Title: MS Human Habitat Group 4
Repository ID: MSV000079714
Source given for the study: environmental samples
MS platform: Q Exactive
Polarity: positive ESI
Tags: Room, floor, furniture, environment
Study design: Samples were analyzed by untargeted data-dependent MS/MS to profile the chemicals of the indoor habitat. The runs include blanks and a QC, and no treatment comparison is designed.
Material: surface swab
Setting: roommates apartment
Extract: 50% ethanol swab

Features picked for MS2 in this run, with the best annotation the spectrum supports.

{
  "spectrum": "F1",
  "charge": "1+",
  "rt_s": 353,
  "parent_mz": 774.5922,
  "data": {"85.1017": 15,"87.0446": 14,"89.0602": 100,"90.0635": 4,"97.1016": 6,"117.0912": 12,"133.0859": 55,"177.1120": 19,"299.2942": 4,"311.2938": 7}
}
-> Ion C39H84NO13+, likely [M+NH4]+ of C39H80O13; structure open. Likely class: Organooxygen compounds.
Peaks:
- 311.2938 = C20H39O2+
- 299.2942 = C19H39O2+
- 117.0912 = C6H13O2+
- 97.1016 = C7H13+
- 89.0602 = C4H9O2+
- 87.0446 = C4H7O2+
- 85.1017 = C6H13+
Possible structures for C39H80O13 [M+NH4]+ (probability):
- CCCCCCCCCCCCCCCOCCOCCOCCOCCOCCOCCOCCOCCOCCOCCOCCOCCO (0.49)
- something else (0.51)

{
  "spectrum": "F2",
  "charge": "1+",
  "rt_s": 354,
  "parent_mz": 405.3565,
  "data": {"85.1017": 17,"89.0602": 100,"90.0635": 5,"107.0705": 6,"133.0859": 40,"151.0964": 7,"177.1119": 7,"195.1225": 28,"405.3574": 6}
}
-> Ion formula C23H49O5+; adduct and structure open. Likely class: Organooxygen compounds.
Peaks:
- 405.3574 = precursor
- 195.1225 = C8H19O5+
- 151.0964 = C6H15O4+
- 107.0705 = C4H11O3+
- 85.1017 = C6H13+

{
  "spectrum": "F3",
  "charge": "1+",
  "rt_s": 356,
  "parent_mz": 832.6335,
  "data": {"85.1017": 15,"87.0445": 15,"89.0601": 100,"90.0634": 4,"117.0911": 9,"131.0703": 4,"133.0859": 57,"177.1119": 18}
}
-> Ion C42H90NO14+, likely [M+NH4]+ of C42H86O14; structure open. Likely class: Organooxygen compounds.
Peaks:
- 131.0703 = C6H11O3+
- 117.0911 = C6H13O2+
- 89.0601 = C4H9O2+
- 87.0445 = C4H7O2+
- 85.1017 = C6H13+
Possible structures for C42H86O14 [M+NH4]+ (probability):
- CCCCCCCCCCCCCCCCOCCOCCOCCOCCOCCOCCOCCOCCOCCOCCOCCOCCOCCO (0.30)
- something else (0.70)

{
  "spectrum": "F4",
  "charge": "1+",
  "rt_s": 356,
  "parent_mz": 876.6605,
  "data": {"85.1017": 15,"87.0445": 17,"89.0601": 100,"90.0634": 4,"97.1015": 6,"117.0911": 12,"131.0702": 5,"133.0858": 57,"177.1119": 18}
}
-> Ion C44H94NO15+, likely [M+NH4]+ of C44H90O15; structure open. Likely class: Organooxygen compounds.
Peaks:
- 131.0702 = C6H11O3+
- 117.0911 = C6H13O2+
- 97.1015 = C7H13+
- 89.0601 = C4H9O2+
- 87.0445 = C4H7O2+
- 85.1017 = C6H13+
Possible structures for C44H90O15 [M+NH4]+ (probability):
- CCCCCCCCCCCCCCCCOCCOCCOCCOCCOCCOCCOCCOCCOCCOCCOCCOCCOCCOCCO (0.43)
- something else (0.57)

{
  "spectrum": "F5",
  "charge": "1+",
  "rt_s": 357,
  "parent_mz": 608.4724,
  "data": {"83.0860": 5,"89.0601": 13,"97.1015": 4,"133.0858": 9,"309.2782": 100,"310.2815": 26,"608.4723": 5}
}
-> Ion C32H66NO9+, likely [M+NH4]+ of C32H62O9; structure open. Likely class: Fatty Acyls.
Peaks:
- 608.4723 = precursor
- 309.2782 = C20H37O2+
- 97.1015 = C7H13+
- 83.0860 = C6H11+
Possible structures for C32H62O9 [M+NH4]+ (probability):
- CCCCCCCCC=CCCCCCCCC(=O)OCCOCCOCCOCCOCCOCCOCCO (in silico) (0.17)
- something else (0.83)

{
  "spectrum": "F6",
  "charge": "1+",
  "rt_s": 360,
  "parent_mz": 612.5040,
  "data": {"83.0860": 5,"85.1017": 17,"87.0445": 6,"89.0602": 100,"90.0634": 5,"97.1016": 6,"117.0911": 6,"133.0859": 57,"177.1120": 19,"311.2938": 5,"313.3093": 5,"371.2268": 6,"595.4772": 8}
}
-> Ion C32H70NO9+, likely [M+NH4]+ of C32H66O9; structure open. Likely class: Organooxygen compounds.
Peaks:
- 595.4772 = C32H67O9+ loss of NH3
- 371.2268 = C16H35O9+
- 313.3093 = C20H41O2+
- 311.2938 = C20H39O2+
- 117.0911 = C6H13O2+
- 97.1016 = C7H13+
- 87.0445 = C4H7O2+
- 85.1017 = C6H13+
- 83.0860 = C6H11+
Possible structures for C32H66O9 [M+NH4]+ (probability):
- CCCCCCCCCCCCCCCCOCCOCCOCCOCCOCCOCCOCCOCCO (0.53)
- something else (0.47)

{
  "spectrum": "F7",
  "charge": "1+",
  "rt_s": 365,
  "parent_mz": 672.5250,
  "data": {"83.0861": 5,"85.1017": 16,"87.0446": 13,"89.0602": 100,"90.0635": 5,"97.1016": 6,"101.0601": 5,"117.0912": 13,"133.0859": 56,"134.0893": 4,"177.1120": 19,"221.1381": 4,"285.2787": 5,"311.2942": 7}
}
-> Ion C34H74NO11+, likely [M+NH4]+ of C34H70O11; structure open. Likely class: Organooxygen compounds.
Peaks:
- 311.2942 = C20H39O2+
- 285.2787 = C18H37O2+
- 221.1381 = C10H21O5+
- 117.0912 = C6H13O2+
- 101.0601 = C5H9O2+
- 97.1016 = C7H13+
- 89.0602 = C4H9O2+
- 87.0446 = C4H7O2+
- 85.1017 = C6H13+
- 83.0861 = C6H11+
Possible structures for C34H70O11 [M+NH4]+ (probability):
- CCCCCCCCCCCCCCOCCOCCOCCOCCOCCOCCOCCOCCOCCOCCO (0.50)
- something else (0.50)

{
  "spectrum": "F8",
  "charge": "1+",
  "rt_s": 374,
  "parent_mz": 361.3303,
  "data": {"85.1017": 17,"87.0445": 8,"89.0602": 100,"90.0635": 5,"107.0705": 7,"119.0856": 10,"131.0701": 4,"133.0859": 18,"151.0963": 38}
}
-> Ion formula C21H45O4+; adduct and structure open. Likely class: Organooxygen compounds.
Peaks:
- 151.0963 = C6H15O4+
- 131.0701 = C6H11O3+
- 119.0856 = C9H11+
- 107.0705 = C4H11O3+
- 87.0445 = C4H7O2+
- 85.1017 = C6H13+

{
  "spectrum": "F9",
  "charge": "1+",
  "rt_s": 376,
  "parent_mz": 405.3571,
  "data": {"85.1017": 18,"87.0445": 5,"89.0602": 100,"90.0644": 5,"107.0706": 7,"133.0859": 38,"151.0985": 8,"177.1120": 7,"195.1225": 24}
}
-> Ion formula C23H49O5+; adduct and structure open. Likely class: Organooxygen compounds.
Peaks:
- 195.1225 = C8H19O5+
- 107.0706 = C4H11O3+
- 87.0445 = C4H7O2+
- 85.1017 = C6H13+

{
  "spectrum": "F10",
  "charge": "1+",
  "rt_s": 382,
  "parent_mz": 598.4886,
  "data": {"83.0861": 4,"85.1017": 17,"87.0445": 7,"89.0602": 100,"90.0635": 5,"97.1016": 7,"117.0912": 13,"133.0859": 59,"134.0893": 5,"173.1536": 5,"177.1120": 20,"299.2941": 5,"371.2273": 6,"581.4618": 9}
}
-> Ion formula C31H68NO9+; adduct and structure open. Likely class: Organooxygen compounds.
Peaks:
- 581.4618 = C31H65O9+ loss of NH3
- 371.2273 = C16H35O9+
- 299.2941 = C19H39O2+
- 173.1536 = C10H21O2+
- 117.0912 = C6H13O2+
- 97.1016 = C7H13+
- 87.0445 = C4H7O2+
- 85.1017 = C6H13+
- 83.0861 = C6H11+

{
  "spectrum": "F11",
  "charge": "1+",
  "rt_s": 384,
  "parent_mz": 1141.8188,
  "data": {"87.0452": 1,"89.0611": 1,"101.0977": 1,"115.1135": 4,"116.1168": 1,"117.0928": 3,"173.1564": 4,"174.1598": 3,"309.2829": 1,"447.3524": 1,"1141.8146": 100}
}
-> Unknown.

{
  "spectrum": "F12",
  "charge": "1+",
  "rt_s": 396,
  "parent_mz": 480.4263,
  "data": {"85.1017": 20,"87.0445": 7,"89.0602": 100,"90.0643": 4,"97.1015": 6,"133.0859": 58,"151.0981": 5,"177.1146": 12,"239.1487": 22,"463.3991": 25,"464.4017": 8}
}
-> Ion C26H58NO6+, likely [M+NH4]+ of C26H54O6; structure open. Likely class: Organooxygen compounds.
Peaks:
- 463.3991 = C26H55O6+ loss of NH3
- 239.1487 = C10H23O6+
- 97.1015 = C7H13+
- 87.0445 = C4H7O2+
- 85.1017 = C6H13+
Possible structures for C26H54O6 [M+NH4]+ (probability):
- 2-[2-[2-[2-(2-hexadecoxyethoxy)ethoxy]ethoxy]ethoxy]ethanol, CCCCCCCCCCCCCCCCOCCOCCOCCOCCOCCO (0.30)
- something else (0.70)

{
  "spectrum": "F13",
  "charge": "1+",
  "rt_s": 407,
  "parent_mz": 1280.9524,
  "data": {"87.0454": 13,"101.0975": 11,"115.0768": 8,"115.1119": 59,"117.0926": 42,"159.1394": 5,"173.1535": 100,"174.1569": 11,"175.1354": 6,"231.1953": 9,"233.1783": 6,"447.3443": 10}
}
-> Unknown.

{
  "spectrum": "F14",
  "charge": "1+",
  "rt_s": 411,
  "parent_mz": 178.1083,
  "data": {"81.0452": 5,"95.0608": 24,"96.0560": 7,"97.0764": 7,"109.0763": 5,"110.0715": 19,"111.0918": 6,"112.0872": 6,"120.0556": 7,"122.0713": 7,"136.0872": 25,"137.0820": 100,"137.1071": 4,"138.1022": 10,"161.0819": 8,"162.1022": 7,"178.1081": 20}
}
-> Ion formula C8H12N5+; adduct and structure open.
Peaks:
- 178.1081 = precursor
- 161.0819 = C8H9N4+ loss of NH3
- 138.1022 = C7H12N3+ loss of CN2
- 137.0820 = C6H9N4+ loss of C2H3N
- 136.0872 = C7H10N3+ loss of CH2N2
- 122.0713 = C6H8N3+ loss of C2H4N2
- 120.0556 = C6H6N3+ loss of C2H6N2
- 112.0872 = C5H10N3+ loss of C3H2N2
- 111.0918 = C6H11N2+ loss of C2HN3
- 110.0715 = C5H8N3+ loss of C3H4N2
- 109.0763 = C6H9N2+ loss of C2H3N3
- 97.0764 = C5H9N2+ loss of C3H3N3
- 96.0560 = C4H6N3+ loss of C4H6N2
- 95.0608 = C5H7N2+ loss of C3H5N3
- 81.0452 = C4H5N2+ loss of C4H7N3

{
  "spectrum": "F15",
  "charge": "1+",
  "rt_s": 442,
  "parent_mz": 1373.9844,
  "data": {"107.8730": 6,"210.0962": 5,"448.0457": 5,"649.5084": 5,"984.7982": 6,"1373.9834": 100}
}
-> Unknown.

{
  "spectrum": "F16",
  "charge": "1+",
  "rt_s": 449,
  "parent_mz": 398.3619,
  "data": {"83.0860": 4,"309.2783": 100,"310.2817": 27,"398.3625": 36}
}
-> Ion formula C24H48NO3+; adduct and structure open. Likely class: Fatty Acyls.
Peaks:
- 398.3625 = precursor
- 309.2783 = C20H37O2+ loss of C4H11NO
- 83.0860 = C6H11+
Possible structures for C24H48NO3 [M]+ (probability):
- CCCCCCCCC=CCCCCCCCC(=O)OCC[N+](C)(C)CCO (0.46)
- something else (0.54)

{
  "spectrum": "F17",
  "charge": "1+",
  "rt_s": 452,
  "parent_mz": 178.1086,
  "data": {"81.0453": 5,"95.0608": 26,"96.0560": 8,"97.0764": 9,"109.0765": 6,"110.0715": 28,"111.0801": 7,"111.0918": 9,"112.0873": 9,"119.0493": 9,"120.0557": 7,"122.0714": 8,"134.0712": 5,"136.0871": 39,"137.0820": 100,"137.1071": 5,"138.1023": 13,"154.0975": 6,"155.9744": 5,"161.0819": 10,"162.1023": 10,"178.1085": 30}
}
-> Ion formula C8H12N5+; adduct and structure open.
Peaks:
- 178.1085 = precursor
- 161.0819 = C8H9N4+ loss of NH3
- 138.1023 = C7H12N3+ loss of CN2
- 137.0820 = C6H9N4+ loss of C2H3N
- 136.0871 = C7H10N3+ loss of CH2N2
- 134.0712 = C7H8N3+ loss of CH4N2
- 122.0714 = C6H8N3+ loss of C2H4N2
- 120.0557 = C6H6N3+ loss of C2H6N2
- 112.0873 = C5H10N3+ loss of C3H2N2
- 111.0918 = C6H11N2+ loss of C2HN3
- 110.0715 = C5H8N3+ loss of C3H4N2
- 109.0765 = C6H9N2+ loss of C2H3N3
- 97.0764 = C5H9N2+ loss of C3H3N3
- 96.0560 = C4H6N3+ loss of C4H6N2
- 95.0608 = C5H7N2+ loss of C3H5N3
- 81.0453 = C4H5N2+ loss of C4H7N3

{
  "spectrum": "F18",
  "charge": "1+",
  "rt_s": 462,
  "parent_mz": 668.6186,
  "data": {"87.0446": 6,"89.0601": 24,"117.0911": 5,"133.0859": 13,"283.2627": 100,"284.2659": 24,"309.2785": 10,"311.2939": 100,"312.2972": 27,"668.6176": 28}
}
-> Tentative composition C41H82NO5+.
Peaks:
- 668.6176 = precursor
- 311.2939 = C20H39O2+
- 309.2785 = C20H37O2+
- 283.2627 = C18H35O2+
- 117.0911 = C6H13O2+
- 87.0446 = C4H7O2+

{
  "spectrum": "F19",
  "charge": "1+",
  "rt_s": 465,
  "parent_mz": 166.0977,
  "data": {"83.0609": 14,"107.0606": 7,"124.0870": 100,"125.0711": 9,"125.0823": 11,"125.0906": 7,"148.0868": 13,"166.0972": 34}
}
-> Ion C8H12N3O+, likely [M+H]+ of C8H11N3O; structure open.
Peaks:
- 166.0972 = precursor
- 148.0868 = C8H10N3+ loss of H2O
- 125.0711 = C6H9N2O+ loss of C2H3N
- 124.0870 = C6H10N3+ loss of C2H2O
- 107.0606 = C6H7N2+ loss of C2H5NO
- 83.0609 = C4H7N2+ loss of C4H5NO
Possible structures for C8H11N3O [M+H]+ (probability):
- N-(2,5-dimethylpyrimidin-4-yl)acetamide, CC(=O)Nc1nc(C)ncc1C (in silico) (0.09)
- CC(=O)Nc1cnc(C)nc1C (in silico) (0.04)
- CC(=O)Nc1nc(C)cnc1C (in silico) (0.04)
- something else (0.83)

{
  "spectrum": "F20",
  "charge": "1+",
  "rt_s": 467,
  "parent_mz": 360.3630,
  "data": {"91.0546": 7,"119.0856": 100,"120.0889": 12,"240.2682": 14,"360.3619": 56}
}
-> Ion formula C25H46N+; adduct and structure open. Likely class: Benzene and substituted derivatives.
Peaks:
- 360.3619 = precursor
- 240.2682 = C16H34N+
- 119.0856 = C9H11+
- 91.0546 = C7H7+
